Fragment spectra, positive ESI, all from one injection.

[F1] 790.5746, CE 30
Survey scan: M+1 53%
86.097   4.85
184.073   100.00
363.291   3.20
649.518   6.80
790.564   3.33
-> Level 3: PC O-38:7 | C46H80NO7P | [M+H]+. RT 628 s.
Annotated peaks: 86.097 = C5H12N+; 184.073 = C5H15NO4P+; 649.518 = C43H69O4+; 790.564 = C46H81NO7P+ precursor

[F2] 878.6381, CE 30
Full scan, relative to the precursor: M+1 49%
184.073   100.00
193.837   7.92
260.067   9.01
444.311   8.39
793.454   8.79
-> Unassigned. RT 629 s.

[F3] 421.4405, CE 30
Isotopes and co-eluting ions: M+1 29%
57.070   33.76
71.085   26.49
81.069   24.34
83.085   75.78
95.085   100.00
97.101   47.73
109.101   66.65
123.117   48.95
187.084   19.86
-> C29H57O+; most likely C29H56O as [M+H]+. No structure assigned. RT 629 s.
Structure candidates for C29H56O [M+H]+, most likely first: nonacosa-20,23-dien-11-ol, CCCCCC=CCC=CCCCCCCCCC(O)CCCCCCCCCC 0.20; nonacosa-20,23-dien-10-ol, CCCCCC=CCC=CCCCCCCCCCC(O)CCCCCCCCC 0.15; cyclononacosanone, O=C1CCCCCCCCCCCCCCCCCCCCCCCCCCCC1 0.04; something else 0.61
Annotated peaks: 57.070 = C4H9+; 71.085 = C5H11+; 81.069 = C6H9+; 83.085 = C6H11+; 95.085 = C7H11+; 97.101 = C7H13+; 109.101 = C8H13+; 123.117 = C9H15+

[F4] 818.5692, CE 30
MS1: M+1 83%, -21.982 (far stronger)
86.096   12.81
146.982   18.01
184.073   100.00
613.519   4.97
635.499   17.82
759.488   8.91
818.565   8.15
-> Composition C45H82NNaO8P+; not identified further. Class: Glycerophospholipids. RT 630 s.
Annotated peaks: 86.096 = C5H12N+; 146.982 = C2H5NaO4P+; 613.519 = C40H69O4+; 818.565 = C45H82NNaO8P+ precursor

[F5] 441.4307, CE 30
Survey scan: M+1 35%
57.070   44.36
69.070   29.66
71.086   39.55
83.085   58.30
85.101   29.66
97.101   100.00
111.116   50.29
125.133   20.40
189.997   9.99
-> Composition C28H57O3+; not identified further. RT 630 s.
Annotated peaks: 57.070 = C4H9+; 69.070 = C5H9+; 71.086 = C5H11+; 83.085 = C6H11+; 85.101 = C6H13+; 97.101 = C7H13+; 111.116 = C8H15+; 125.133 = C9H17+

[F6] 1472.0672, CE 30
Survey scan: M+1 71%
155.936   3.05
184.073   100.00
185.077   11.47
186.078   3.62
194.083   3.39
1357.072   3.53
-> Unknown. RT 639 s.

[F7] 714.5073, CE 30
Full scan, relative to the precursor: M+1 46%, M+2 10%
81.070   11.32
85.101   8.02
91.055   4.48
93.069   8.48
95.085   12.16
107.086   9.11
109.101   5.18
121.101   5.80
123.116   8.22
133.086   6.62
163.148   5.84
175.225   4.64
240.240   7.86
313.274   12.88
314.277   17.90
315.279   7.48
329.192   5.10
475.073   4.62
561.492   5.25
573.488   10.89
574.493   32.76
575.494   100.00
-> C39H73NO8P+; most likely C39H72NO8P as [M+H]+. No structure assigned. Class: Glycerophospholipids. RT 642 s.
Annotated peaks: 81.070 = C6H9+; 85.101 = C6H13+; 91.055 = C7H7+; 93.069 = C7H9+; 95.085 = C7H11+; 107.086 = C8H11+; 109.101 = C8H13+; 121.101 = C9H13+; 123.116 = C9H15+; 163.148 = C12H19+; 313.274 = C19H37O3+; 573.488 = C37H65O4+; 574.493 = C33H69NO4P+

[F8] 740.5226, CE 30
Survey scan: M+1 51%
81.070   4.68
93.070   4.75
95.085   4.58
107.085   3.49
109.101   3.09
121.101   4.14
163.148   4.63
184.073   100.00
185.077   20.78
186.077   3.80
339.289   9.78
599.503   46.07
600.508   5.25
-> Composition C41H75NO8P+; not identified further. RT 643 s.
Annotated peaks: 81.070 = C6H9+; 93.070 = C7H9+; 95.085 = C7H11+; 121.101 = C9H13+; 163.148 = C12H19+; 184.073 = C5H15NO4P+; 339.289 = C21H39O3+; 599.503 = C39H67O4+

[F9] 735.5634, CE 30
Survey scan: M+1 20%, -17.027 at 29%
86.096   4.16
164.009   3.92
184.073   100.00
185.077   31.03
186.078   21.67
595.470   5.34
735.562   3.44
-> Composition C39H80N2O8P+; not identified further. Another ion of the same compound would help confirm this. RT 643 s.
Annotated peaks: 86.096 = C5H12N+; 184.073 = C5H15NO4P+; 595.470 = C32H68O7P+; 735.562 = C39H80N2O8P+ precursor

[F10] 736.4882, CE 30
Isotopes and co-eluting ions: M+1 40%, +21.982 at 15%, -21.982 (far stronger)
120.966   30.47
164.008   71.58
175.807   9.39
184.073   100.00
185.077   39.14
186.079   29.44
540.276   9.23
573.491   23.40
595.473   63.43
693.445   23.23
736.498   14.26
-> Composition C39H72NNaO8P+; not identified further. Class: Glycerophospholipids. RT 645 s.
Annotated peaks: 164.008 = C2H8NNaO4P+; 693.445 = C37H67NaO8P+ (loss of C2H5N)

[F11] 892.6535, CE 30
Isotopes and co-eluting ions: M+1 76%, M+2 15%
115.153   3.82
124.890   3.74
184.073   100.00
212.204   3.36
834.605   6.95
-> No confident match or formula. RT 647 s.

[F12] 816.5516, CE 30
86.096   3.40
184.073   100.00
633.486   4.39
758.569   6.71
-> Composition C45H80NNaO8P+; not identified further. Class: Glycerophospholipids. Another ion of the same compound would help confirm this. RT 648 s.

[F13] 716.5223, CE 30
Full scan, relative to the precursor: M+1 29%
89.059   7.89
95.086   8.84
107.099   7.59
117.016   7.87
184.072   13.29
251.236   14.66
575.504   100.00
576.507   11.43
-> Composition C39H75NO8P+; not identified further. Class: Glycerophospholipids. RT 654 s.
Annotated peaks: 95.086 = C7H11+; 184.072 = C5H15NO4P+; 251.236 = C17H31O+; 575.504 = C37H67O4+

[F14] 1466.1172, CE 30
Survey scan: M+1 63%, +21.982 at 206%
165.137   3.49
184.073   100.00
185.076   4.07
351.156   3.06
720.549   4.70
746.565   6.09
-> Unknown. RT 679 s.

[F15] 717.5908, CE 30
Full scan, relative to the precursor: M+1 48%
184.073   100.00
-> Lipid SM 35:1;O2 (C40H81N2O6P, [M+H]+); chains and positions are not fixed. RT 680 s.
Annotated peaks: 184.073 = C5H15NO4P+

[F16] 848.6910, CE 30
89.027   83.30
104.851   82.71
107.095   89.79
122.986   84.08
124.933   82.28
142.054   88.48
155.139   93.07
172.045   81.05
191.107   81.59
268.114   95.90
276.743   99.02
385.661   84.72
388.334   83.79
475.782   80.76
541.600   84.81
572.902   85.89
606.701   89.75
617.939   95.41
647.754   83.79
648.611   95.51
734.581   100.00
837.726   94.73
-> Unassigned. RT 685 s.

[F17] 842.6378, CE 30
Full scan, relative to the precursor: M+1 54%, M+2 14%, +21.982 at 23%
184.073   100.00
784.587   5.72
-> Unknown. RT 689 s.

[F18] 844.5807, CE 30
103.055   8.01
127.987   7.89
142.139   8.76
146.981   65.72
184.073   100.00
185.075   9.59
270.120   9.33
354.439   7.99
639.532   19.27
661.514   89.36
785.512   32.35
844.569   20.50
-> Composition C47H84NNaO8P+; not identified further. Class: Glycerophospholipids. RT 691 s.
Annotated peaks: 103.055 = C8H7+; 146.981 = C2H5NaO4P+

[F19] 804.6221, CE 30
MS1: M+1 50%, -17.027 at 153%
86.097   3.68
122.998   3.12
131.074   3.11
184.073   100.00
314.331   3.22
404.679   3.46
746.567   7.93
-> Unassigned. RT 692 s.

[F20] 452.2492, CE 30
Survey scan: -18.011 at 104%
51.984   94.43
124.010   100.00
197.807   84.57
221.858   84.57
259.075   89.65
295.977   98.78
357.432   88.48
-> Unknown. RT 693 s.

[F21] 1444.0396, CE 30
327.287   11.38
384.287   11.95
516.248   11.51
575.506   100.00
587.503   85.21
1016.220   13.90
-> Not annotated. RT 694 s.

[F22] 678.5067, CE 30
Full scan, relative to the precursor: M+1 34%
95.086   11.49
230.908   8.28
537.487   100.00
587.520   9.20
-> Composition C36H73NO8P+; not identified further. RT 695 s.
Annotated peaks: 95.086 = C7H11+; 537.487 = C34H65O4+

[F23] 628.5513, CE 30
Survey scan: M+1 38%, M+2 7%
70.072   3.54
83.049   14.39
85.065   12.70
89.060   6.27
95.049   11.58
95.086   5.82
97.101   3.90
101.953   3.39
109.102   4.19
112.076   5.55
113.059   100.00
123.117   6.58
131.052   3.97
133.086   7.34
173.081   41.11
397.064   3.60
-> Tentative composition C37H74NO6+. RT 701 s.
Annotated peaks: 83.049 = C5H7O+; 85.065 = C5H9O+; 95.049 = C6H7O+; 95.086 = C7H11+; 109.102 = C8H13+; 113.059 = C6H9O2+; 123.117 = C9H15+; 173.081 = C8H13O4+

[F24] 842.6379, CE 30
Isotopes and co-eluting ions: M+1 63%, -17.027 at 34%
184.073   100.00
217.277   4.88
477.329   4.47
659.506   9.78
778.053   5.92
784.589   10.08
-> No annotation. RT 701 s.

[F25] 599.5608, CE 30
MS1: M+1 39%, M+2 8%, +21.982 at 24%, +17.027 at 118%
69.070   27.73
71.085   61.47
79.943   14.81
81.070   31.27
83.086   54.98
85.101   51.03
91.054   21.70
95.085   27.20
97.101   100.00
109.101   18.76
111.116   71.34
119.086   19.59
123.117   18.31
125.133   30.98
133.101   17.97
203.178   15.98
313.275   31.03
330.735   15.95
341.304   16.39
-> C37H75O5+; most likely C37H74O5 as [M+H]+. No structure assigned. RT 702 s.
Annotated peaks: 69.070 = C5H9+; 71.085 = C5H11+; 81.070 = C6H9+; 83.086 = C6H11+; 85.101 = C6H13+; 91.054 = C7H7+; 95.085 = C7H11+; 97.101 = C7H13+; 109.101 = C8H13+; 111.116 = C8H15+; 119.086 = C9H11+; 123.117 = C9H15+; 125.133 = C9H17+; 133.101 = C10H13+; 203.178 = C15H23+; 341.304 = C21H41O3+

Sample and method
Organism: Caenorhabditis elegans
Acquired on: Thermo Orbitrap ID-X Tribrid
Material: whole worms (day 1 adults)
Genotype: wild type
Time: day 1 adult
Method: positive mode lipidomics, C18
Medium: NGM plates with OP50, 51 mM NaCl
Sample: sample source: C.Elegans tissue
Title: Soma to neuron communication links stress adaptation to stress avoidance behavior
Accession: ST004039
